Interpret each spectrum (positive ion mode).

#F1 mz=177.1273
ABUNDANT, over 33% at m/z 67.0549 [C5H7+] / 79.0547 [C6H7+] / 81.0704 [C6H9+] / 91.0547 [C7H7+] / 93.0703 [C7H9+] / 95.0495 [C6H7O+] / 105.0702 [C8H9+] / 107.0857 [C8H11+] / 117.0698 [C9H9+] / 131.0854 [C10H11+] / 133.1011 [C10H13+] / 159.1167 [C12H15+] / 177.1271 [C12H17O+ (precursor)].
LESS ABUNDANT, 8 to 33% at m/z 55.0186 [C3H3O+] / 55.0551 [C4H7+] / 69.0705 [C5H9+] / 83.0495 [C5H7O+] / 95.0858 [C7H11+] / 97.0651 [C6H9O+] / 109.0650 [C7H9O+] / 119.0859 [C9H11+] / 121.0648 [C8H9O+] / 121.1012 [C9H13+] / 122.0726 [C8H10O+•] / 135.0803 [C9H11O+] / 135.1168 [C10H15+] / 144.0934 [C11H12+•] / 149.0961 [C10H13O+] / 149.1322 [C11H17+].
LOW ABUNDANCE, up to 8% at m/z 65.0394 / 71.0497 / 107.0493 [C7H7O+] / 129.0697 [C10H9+].
Composition C12H17O+; not identified further. (p = 1.00). CE 27.5.

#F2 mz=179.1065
ABUNDANT, over 33% at m/z 79.0547 [C6H7+] / 81.0704 [C6H9+] / 91.0546 [C7H7+] / 105.0701 [C8H9+] / 133.1010 [C10H13+].
LESS ABUNDANT, 8 to 33% at m/z 55.0550 [C4H7+] / 67.0549 [C5H7+] / 69.0341 [C4H5O+] / 71.0498 [C4H7O+] / 81.0341 [C5H5O+] / 93.0702 [C7H9+] / 95.0495 [C6H7O+] / 95.0859 [C7H11+] / 97.0287 [C5H5O2+] / 107.0856 [C8H11+] / 109.0650 [C7H9O+] / 117.0699 [C9H9+] / 119.0857 [C9H11+] / 124.0520 / 128.0621 [C10H8+•] / 131.0856 [C10H11+] / 135.0803 [C9H11O+] / 143.0852 [C11H11+] / 161.0957 [C11H13O+].
LOW ABUNDANCE, up to 8% at m/z 53.0392 [C4H5+] / 55.0185 [C3H3O+] / 99.0442 [C5H7O2+] / 103.0543 [C8H7+] / 106.0411 / 107.0495 [C7H7O+] / 109.1011 [C8H13+] / 115.0543 [C9H7+] / 119.0493 [C8H7O+] / 121.0649 [C8H9O+] / 133.0649 [C9H9O+] / 179.1062 [C11H15O2+ (precursor)].
Composition C11H15O2+; not identified further. (p = 1.00). CE 27.5.

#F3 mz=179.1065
ABUNDANT, over 33% at m/z 91.0546 [C7H7+] / 105.0702 [C8H9+] / 119.0856 [C9H11+] / 133.1011 [C10H13+].
LESS ABUNDANT, 8 to 33% at m/z 79.0547 [C6H7+] / 81.0704 [C6H9+] / 93.0702 [C7H9+] / 107.0858 [C8H11+] / 117.0699 [C9H9+] / 133.0649 [C9H9O+] / 161.0596 / 161.0958 [C11H13O+] / 179.1064 [C11H15O2+ (precursor)].
LOW ABUNDANCE, up to 8% at m/z 55.0551 [C4H7+] / 67.0550 [C5H7+] / 95.0495 [C6H7O+] / 95.0859 [C7H11+] / 109.0651 [C7H9O+] / 109.1015 [C8H13+] / 121.0650 / 131.0855 / 137.0961 [C9H13O+] / 151.1119 [C10H15O+].
Likely formula C11H14O2 ([M+H]+, ion C11H15O2+). (p = 0.75). CE 27.5.
Ranked candidates: 19% Loliolide, CC1(C)CC(O)CC2(C)OC(=O)C=C12 as [M+H-H2O]+; 4% 4a,7-dimethyl-6,8a-dihydro-5H-chromen-2-one, CC1=CC2OC(=O)C=CC2(C)CC1 as [M+H]+; 77% not listed

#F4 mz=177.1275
ABUNDANT, over 33% at m/z 81.0704 [C6H9+] / 93.0703 [C7H9+] / 107.0859 [C8H11+] / 121.0649 [C8H9O+] / 177.1273 [C12H17O+ (precursor)].
LESS ABUNDANT, 8 to 33% at m/z 55.0551 [C4H7+] / 67.0548 [C5H7+] / 69.0341 [C4H5O+] / 69.0704 [C5H9+] / 79.0548 [C6H7+] / 91.0548 [C7H7+] / 95.0857 [C7H11+] / 105.0703 [C8H9+] / 109.0651 [C7H9O+] / 117.0697 [C9H9+] / 119.0856 [C9H11+] / 121.1012 [C9H13+] / 131.0853 [C10H11+] / 133.1009 [C10H13+] / 135.1170 [C10H15+] / 144.0933 [C11H12+•] / 149.1322 [C11H17+] / 159.1167 [C12H15+].
LOW ABUNDANCE, up to 8% at m/z 53.0393 / 95.0492 / 97.0653 / 129.0703 / 135.0807 [C9H11O+].
Composition C12H17O+; not identified further. (p = 1.00). CE 27.5.

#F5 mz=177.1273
ABUNDANT, over 33% at m/z 67.0550 [C5H7+] / 79.0547 [C6H7+] / 81.0704 [C6H9+] / 91.0546 [C7H7+] / 93.0702 [C7H9+] / 95.0495 [C6H7O+] / 105.0702 [C8H9+] / 107.0858 [C8H11+] / 117.0700 [C9H9+] / 119.0856 [C9H11+] / 131.0854 [C10H11+] / 133.1011 [C10H13+] / 159.1166 [C12H15+] / 177.1272 [C12H17O+ (precursor)].
LESS ABUNDANT, 8 to 33% at m/z 55.0550 [C4H7+] / 69.0705 [C5H9+] / 83.0497 [C5H7O+] / 95.0857 [C7H11+] / 97.0650 [C6H9O+] / 109.0648 [C7H9O+] / 121.0649 [C8H9O+] / 121.1012 [C9H13+] / 122.0725 [C8H10O+•] / 129.0695 [C10H9+] / 135.0803 [C9H11O+] / 135.1167 [C10H15+] / 144.0934 [C11H12+•] / 149.0959 [C10H13O+] / 149.1324 [C11H17+].
LOW ABUNDANCE, up to 8% at m/z 53.0393 / 55.0186 [C3H3O+] / 69.0341 / 71.0498 [C4H7O+] / 107.0494 [C7H7O+] / 115.0546 [C9H7+] / 130.0775.
Composition C12H17O+; not identified further. (p = 1.00). CE 27.5.

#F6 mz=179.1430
ABUNDANT, over 33% at m/z 79.0547 [C6H7+] / 81.0704 [C6H9+] / 91.0546 [C7H7+] / 93.0703 [C7H9+] / 105.0701 [C8H9+] / 119.0857 [C9H11+] / 133.1011 [C10H13+] / 161.1322 [C12H17+].
LESS ABUNDANT, 8 to 33% at m/z 53.0393 [C4H5+] / 55.0550 [C4H7+] / 56.9656 / 67.0550 [C5H7+] / 69.0706 [C5H9+] / 95.0495 [C6H7O+] / 95.0860 [C7H11+] / 107.0857 [C8H11+] / 109.0651 [C7H9O+] / 109.1014 [C8H13+] / 111.0808 [C7H11O+] / 117.0700 [C9H9+] / 121.1012 [C9H13+] / 161.0960 / 179.1430 [C12H19O+ (precursor)].
LOW ABUNDANCE, up to 8% at m/z 69.0342 [C4H5O+] / 81.0340 [C5H5O+] / 83.0498 [C5H7O+] / 83.0861 [C6H11+] / 85.0652 / 97.0285 / 97.0651 [C6H9O+] / 123.0804 / 131.0853 / 135.0803 / 135.1167 [C10H15+] / 137.0957 / 151.1117.
Composition C12H19O+; not identified further. (p = 1.00). CE 27.5.
Ranked candidates for C12H18O [M+H]+: 11% 2-(cyclohexen-1-yl)cyclohexan-1-one, O=C1CCCCC1C1=CCCCC1; 89% not listed

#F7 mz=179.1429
ABUNDANT, over 33% at m/z 81.0704 [C6H9+] / 93.0703 [C7H9+] / 105.0702 [C8H9+] / 119.0856 [C9H11+] / 133.1010 [C10H13+] / 135.1168 [C10H15+] / 161.1324 [C12H17+] / 179.1429 [C12H19O+ (precursor)].
LESS ABUNDANT, 8 to 33% at m/z 55.0550 [C4H7+] / 56.9656 / 67.0549 [C5H7+] / 69.0341 [C4H5O+] / 71.0495 [C4H7O+] / 79.0548 [C6H7+] / 91.0546 [C7H7+] / 95.0493 [C6H7O+] / 95.0858 [C7H11+] / 97.0650 [C6H9O+] / 107.0859 [C8H11+] / 109.1013 [C8H13+] / 121.1011 [C9H13+].
LOW ABUNDANCE, up to 8% at m/z 53.0394 [C4H5+] / 69.0705 [C5H9+] / 109.0645 [C7H9O+] / 123.0805 [C8H11O+] / 128.0615 / 135.0807 / 159.1177 / 161.0960.
Composition C12H19O+; not identified further. (p = 1.00). CE 27.5.
Ranked candidates for C12H18O [M+H]+: 11% 2-(cyclohexen-1-yl)cyclohexan-1-one, O=C1CCCCC1C1=CCCCC1; 89% not listed

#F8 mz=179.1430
ABUNDANT, over 33% at m/z 55.0551 [C4H7+] / 67.0549 [C5H7+] / 69.0706 [C5H9+] / 81.0704 [C6H9+] / 83.0497 [C5H7O+] / 93.0703 [C7H9+] / 95.0859 [C7H11+] / 105.0703 [C8H9+] / 107.0859 [C8H11+] / 109.1013 [C8H13+] / 119.0856 [C9H11+] / 123.0806 [C8H11O+] / 151.1479 [C11H19+] / 179.1428 [C12H19O+ (precursor)].
LESS ABUNDANT, 8 to 33% at m/z 69.0341 [C4H5O+] / 79.0547 [C6H7+] / 83.0860 [C6H11+] / 91.0546 [C7H7+] / 95.0497 [C6H7O+] / 109.0651 [C7H9O+] / 121.0650 [C8H9O+] / 121.1012 [C9H13+] / 133.1013 [C10H13+] / 135.1170 [C10H15+] / 137.0961 [C9H13O+] / 161.0961 / 161.1324 [C12H17+] / 162.0914.
LOW ABUNDANCE, up to 8% at m/z 55.0186 [C3H3O+] / 57.0342 [C3H5O+] / 71.0497 [C4H7O+] / 71.0861 [C5H11+] / 117.0699 [C9H9+] / 123.1168 [C9H15+] / 135.0804 [C9H11O+] / 137.1325 [C10H17+].
Composition C12H19O+; not identified further. (p = 1.00). CE 27.5.

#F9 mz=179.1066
ABUNDANT, over 33% at m/z 81.0704 [C6H9+] / 91.0546 [C7H7+] / 93.0702 [C7H9+] / 95.0495 [C6H7O+] / 105.0701 [C8H9+] / 119.0855 [C9H11+] / 133.1011 [C10H13+].
LESS ABUNDANT, 8 to 33% at m/z 53.0394 [C4H5+] / 55.0551 [C4H7+] / 56.9656 / 67.0549 [C5H7+] / 69.0342 [C4H5O+] / 71.0498 [C4H7O+] / 79.0547 [C6H7+] / 81.0340 [C5H5O+] / 105.0449 / 107.0858 [C8H11+] / 109.0652 [C7H9O+] / 111.0446 [C6H7O2+] / 117.0699 [C9H9+] / 121.0652 [C8H9O+] / 128.0620 / 135.0802 [C9H11O+] / 143.0853 [C11H11+] / 161.0958 [C11H13O+] / 179.1064 [C11H15O2+ (precursor)].
LOW ABUNDANCE, up to 8% at m/z 55.0186 [C3H3O+] / 95.0860 [C7H11+] / 97.0287 [C5H5O2+] / 97.0649 [C6H9O+] / 99.0445 [C5H7O2+] / 109.1015 [C8H13+] / 123.0807 [C8H11O+] / 137.0958 [C9H13O+] / 146.0726 / 151.1117 [C10H15O+].
Likely formula C11H14O2 ([M+H]+, ion C11H15O2+). (p = 0.82). CE 27.5.

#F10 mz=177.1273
ABUNDANT, over 33% at m/z 79.0547 [C6H7+] / 81.0704 [C6H9+] / 93.0702 [C7H9+] / 95.0858 [C7H11+] / 105.0701 [C8H9+] / 107.0858 [C8H11+] / 121.0648 [C8H9O+] / 121.1012 [C9H13+] / 177.1272 [C12H17O+ (precursor)].
LESS ABUNDANT, 8 to 33% at m/z 55.0550 [C4H7+] / 67.0549 [C5H7+] / 69.0705 [C5H9+] / 91.0546 [C7H7+] / 95.0493 [C6H7O+] / 109.0650 [C7H9O+] / 109.1013 [C8H13+] / 119.0857 [C9H11+] / 131.0853 [C10H11+] / 133.1007 [C10H13+] / 135.1168 [C10H15+] / 149.1323 [C11H17+] / 159.1165 [C12H15+].
LOW ABUNDANCE, up to 8% at m/z 69.0341 [C4H5O+] / 83.0859 [C6H11+] / 117.0699 [C9H9+] / 129.0694 / 135.0801 [C9H11O+] / 144.0933.
Composition C12H17O+; not identified further. (p = 1.00). CE 27.5.

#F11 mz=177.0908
ABUNDANT, over 33% at m/z 177.0907 [C11H13O2+ (precursor)].
LESS ABUNDANT, 8 to 33% at m/z 117.0700 [C9H9+] / 162.0672 [C10H10O2+•].
LOW ABUNDANCE, up to 8% at m/z 79.0548 [C6H7+] / 81.0702 [C6H9+] / 91.0545 [C7H7+] / 93.0701 [C7H9+] / 105.0700 [C8H9+] / 115.0542 [C9H7+] / 116.0621 [C9H8+•] / 119.0489 [C8H7O+] / 121.0646 [C8H9O+] / 121.1011 / 131.0849 [C10H11+] / 133.0648 [C9H9O+] / 134.0724 [C9H10O+•] / 135.0804 [C9H11O+] / 144.0568 [C10H8O+•] / 145.0648 [C10H9O+] / 159.1169 / 161.0592 [C10H9O2+].
Composition C11H13O2+; not identified further. (p = 1.00). CE 27.5.

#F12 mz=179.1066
ABUNDANT, over 33% at m/z 91.0547 [C7H7+] / 105.0703 [C8H9+].
LESS ABUNDANT, 8 to 33% at m/z 55.0551 [C4H7+] / 56.9656 / 67.0549 [C5H7+] / 69.0342 [C4H5O+] / 71.0498 [C4H7O+] / 79.0548 [C6H7+] / 81.0705 [C6H9+] / 85.0654 [C5H9O+] / 93.0704 [C7H9+] / 95.0496 [C6H7O+] / 95.0860 [C7H11+] / 97.0288 [C5H5O2+] / 107.0860 [C8H11+] / 109.0652 [C7H9O+] / 117.0701 [C9H9+] / 119.0857 [C9H11+] / 133.1012 [C10H13+] / 135.0804 [C9H11O+] / 161.1324.
LOW ABUNDANCE, up to 8% at m/z 55.0187 / 57.0344 [C3H5O+] / 69.0707 [C5H9+] / 81.0340 [C5H5O+] / 99.0443 [C5H7O2+] / 107.0495 [C7H7O+] / 109.1015 [C8H13+] / 115.0544 [C9H7+] / 121.1014 [C9H13+] / 124.0519 / 128.0622 / 131.0853 [C10H11+] / 143.0859 [C11H11+] / 161.0961 [C11H13O+] / 179.1070 [C11H15O2+ (precursor)].
Composition C11H15O2+; not identified further. (p = 1.00). CE 27.5.

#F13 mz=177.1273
ABUNDANT, over 33% at m/z 93.0703 [C7H9+] / 105.0701 [C8H9+] / 107.0858 [C8H11+] / 177.1272 [C12H17O+ (precursor)].
LESS ABUNDANT, 8 to 33% at m/z 55.0550 [C4H7+] / 56.9655 / 67.0549 [C5H7+] / 69.0705 [C5H9+] / 79.0547 [C6H7+] / 81.0704 [C6H9+] / 91.0546 [C7H7+] / 95.0494 [C6H7O+] / 95.0858 [C7H11+] / 117.0699 [C9H9+] / 119.0856 [C9H11+] / 121.0648 [C8H9O+] / 121.1012 [C9H13+] / 131.0854 [C10H11+] / 133.1010 [C10H13+] / 135.1168 [C10H15+] / 149.1326 [C11H17+] / 159.1167 [C12H15+].
LOW ABUNDANCE, up to 8% at m/z 83.0497 [C5H7O+] / 83.0860 [C6H11+] / 97.0652 [C6H9O+] / 107.0492 / 109.0651 [C7H9O+] / 109.1013 / 129.0697 [C10H9+] / 135.0805 [C9H11O+] / 144.0932 / 149.0960 [C10H13O+] / 154.0643.
Composition C12H17O+; not identified further. (p = 1.00). CE 27.5.

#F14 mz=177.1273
ABUNDANT, over 33% at m/z 93.0703 [C7H9+] / 105.0702 [C8H9+] / 107.0858 [C8H11+] / 159.1166 [C12H15+] / 177.1272 [C12H17O+ (precursor)].
LESS ABUNDANT, 8 to 33% at m/z 56.9656 / 67.0549 [C5H7+] / 69.0705 [C5H9+] / 79.0548 [C6H7+] / 81.0704 [C6H9+] / 91.0546 [C7H7+] / 95.0858 [C7H11+] / 117.0700 [C9H9+] / 119.0855 [C9H11+] / 121.0649 [C8H9O+] / 121.1013 [C9H13+] / 131.0855 [C10H11+] / 133.1011 [C10H13+] / 135.1169 [C10H15+] / 149.1324 [C11H17+].
LOW ABUNDANCE, up to 8% at m/z 55.0186 / 55.0549 [C4H7+] / 69.0342 / 95.0494 [C6H7O+] / 97.0651 [C6H9O+] / 109.0650 [C7H9O+] / 129.0699 [C10H9+] / 135.0804 [C9H11O+] / 144.0928.
Composition C12H17O+; not identified further. (p = 1.00). CE 27.5.

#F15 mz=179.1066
ABUNDANT, over 33% at m/z 69.0342 [C4H5O+] / 79.0547 [C6H7+] / 91.0546 [C7H7+] / 105.0701 [C8H9+] / 133.1010 [C10H13+].
LESS ABUNDANT, 8 to 33% at m/z 55.0550 [C4H7+] / 67.0549 [C5H7+] / 71.0498 [C4H7O+] / 81.0341 [C5H5O+] / 81.0704 [C6H9+] / 93.0702 [C7H9+] / 95.0495 [C6H7O+] / 95.0856 [C7H11+] / 97.0287 [C5H5O2+] / 99.0442 [C5H7O2+] / 107.0857 [C8H11+] / 109.0650 [C7H9O+] / 109.1013 [C8H13+] / 115.0543 [C9H7+] / 117.0699 [C9H9+] / 119.0857 [C9H11+] / 124.0519 / 128.0621 [C10H8+•] / 131.0853 [C10H11+] / 133.0647 [C9H9O+] / 135.0803 [C9H11O+] / 161.0958 [C11H13O+] / 179.1064 [C11H15O2+ (precursor)].
LOW ABUNDANCE, up to 8% at m/z 53.0392 [C4H5+] / 55.0185 [C3H3O+] / 56.9655 / 83.0496 [C5H7O+] / 106.0416 / 107.0493 [C7H7O+] / 111.0442 [C6H7O2+] / 143.0852 [C11H11+].
Composition C11H15O2+; not identified further. (p = 1.00). CE 27.5.

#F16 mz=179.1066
ABUNDANT, over 33% at m/z 105.0702 [C8H9+] / 111.0443 [C6H7O2+] / 133.1011 [C10H13+].
LESS ABUNDANT, 8 to 33% at m/z 69.0342 [C4H5O+] / 79.0549 [C6H7+] / 81.0704 [C6H9+] / 83.0497 [C5H7O+] / 91.0547 [C7H7+] / 93.0704 [C7H9+] / 97.0288 [C5H5O2+] / 121.0647 [C8H9O+] / 128.0621 / 143.0853 [C11H11+] / 146.0725 [C10H10O+•] / 161.0960 [C11H13O+].
LOW ABUNDANCE, up to 8% at m/z 67.0550 [C5H7+] / 69.0704 [C5H9+] / 93.0340 [C6H5O+] / 95.0494 [C6H7O+] / 107.0857 [C8H11+] / 117.0700 [C9H9+] / 131.0853 [C10H11+] / 179.1064 [C11H15O2+ (precursor)].
Likely formula C11H14O2 ([M+H]+, ion C11H15O2+). (p = 0.89). CE 27.5.

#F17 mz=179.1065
ABUNDANT, over 33% at m/z 91.0546 [C7H7+] / 105.0701 [C8H9+].
LESS ABUNDANT, 8 to 33% at m/z 55.0550 [C4H7+] / 67.0549 [C5H7+] / 69.0342 [C4H5O+] / 71.0497 [C4H7O+] / 79.0547 [C6H7+] / 81.0340 [C5H5O+] / 81.0704 [C6H9+] / 93.0702 [C7H9+] / 95.0494 [C6H7O+] / 97.0288 [C5H5O2+] / 107.0857 [C8H11+] / 109.0650 [C7H9O+] / 117.0700 [C9H9+] / 119.0855 [C9H11+] / 128.0622 / 133.1010 [C10H13+] / 135.0802 [C9H11O+] / 161.0960 [C11H13O+] / 161.1321.
LOW ABUNDANCE, up to 8% at m/z 53.0393 [C4H5+] / 55.0186 [C3H3O+] / 69.0704 [C5H9+] / 85.0653 [C5H9O+] / 95.0857 [C7H11+] / 99.0442 [C5H7O2+] / 106.0415 / 107.0492 [C7H7O+] / 109.1014 [C8H13+] / 115.0542 [C9H7+] / 121.0650 [C8H9O+] / 124.0517 / 131.0853 [C10H11+] / 133.0647 [C9H9O+] / 143.0855 [C11H11+].
Composition C11H15O2+; not identified further. (p = 1.00). CE 27.5.

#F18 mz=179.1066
ABUNDANT, over 33% at m/z 91.0546 [C7H7+] / 105.0701 [C8H9+] / 119.0856 [C9H11+] / 133.1010 [C10H13+].
LESS ABUNDANT, 8 to 33% at m/z 69.0342 [C4H5O+] / 79.0547 [C6H7+] / 81.0705 [C6H9+] / 93.0703 [C7H9+] / 117.0701 [C9H9+] / 161.0957 [C11H13O+] / 179.1067 [C11H15O2+ (precursor)].
LOW ABUNDANCE, up to 8% at m/z 55.0551 [C4H7+] / 95.0496 [C6H7O+] / 107.0857 [C8H11+] / 121.0649 [C8H9O+] / 137.0961 [C9H13O+].
Likely formula C11H14O2 ([M+H]+, ion C11H15O2+). (p = 0.76). CE 27.5.

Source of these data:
Study organism: Illicium henryi
Acquired on: Q Exactive
Dataset: Reference metabolome of Illicium henryi, several tissues, redundant spectra removed
